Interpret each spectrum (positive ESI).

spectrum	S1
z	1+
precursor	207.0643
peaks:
56.9654 / 0.17
65.0392 / 0.16 = C5H5+
89.0390 / 0.09 = C7H5+
91.0547 / 1.00 = C7H7+
119.0493 / 0.53 = C8H7O+ (loss of C3H4O3)
135.0443 / 0.07 = C8H7O2+ (loss of C3H4O2)
147.0440 / 0.43 = C9H7O2+ (loss of C2H4O2)
149.0233 / 0.09 = C8H5O3+ (loss of C3H6O)
175.0388 / 0.58 = C10H7O3+ (loss of CH4O)
207.0651 / 0.19 = precursor
ID: Composition C11H11O4+; not identified further. Observed at 8.8 min.

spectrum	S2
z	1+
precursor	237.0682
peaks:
55.9351 / 0.11
117.0575 / 0.23 = C8H7N+•
130.0652 / 1.00 = C9H8N+
147.0552 / 0.08 = C8H7N2O+ (loss of C3H6OS)
160.0757 / 0.08 = C10H10NO+ (loss of CH3NOS)
162.0373 / 0.08 = C9H8NS+ (loss of C2H5NO2)
189.0479 / 0.14 = C10H9N2S+ (loss of CH4O2)
206.0507 / 0.11 = C10H10N2OS+•
207.1015 / 0.11
213.9226 / 0.11
ID: Likely formula C11H12N2O2S ([M+H]+, ion C11H13N2O2S+). Likely class: Indoles and derivatives. Observed at 8.8 min.
Ranked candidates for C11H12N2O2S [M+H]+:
- COn1cc(CC(S)=NO)c2ccccc21 (in silico): 19%
- something else: 81%

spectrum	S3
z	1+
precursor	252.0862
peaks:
87.0082 / 0.03
91.0547 / 0.03
93.0704 / 0.03
103.0546 / 0.19 = C8H7+
118.0654 / 0.11 = C8H8N+
120.0810 / 1.00 = C8H10N+
128.0495 / 0.05 = C9H6N+
146.0600 / 0.17 = C9H8NO+
188.0706 / 0.18 = C11H10NO2+ (loss of CH2O2 + H2O)
206.0811 / 0.40 = C11H12NO3+ (loss of CH2O2)
ID: Likely formula C12H13NO5 ([M+H]+, ion C12H14NO5+). Observed at 8.8 min.
Ranked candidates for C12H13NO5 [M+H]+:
- n-carboxyacetyl-d-phenylalanine, O=C(O)CC(=O)NC(Cc1ccccc1)C(=O)O: 32%
- something else: 68%

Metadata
Organism or sample type: Arabidopsis thaliana
Mass spectrometer: Q Exactive
Setting: ambient light
Extract: methanol-water (1:1)
Treatment: wounding
Method: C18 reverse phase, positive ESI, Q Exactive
Time: 3 h after wounding
Genotype: sulfotransferase 2a mutant
Material: leaves
Project: Athaliana WT mutant 0-6h positive mode
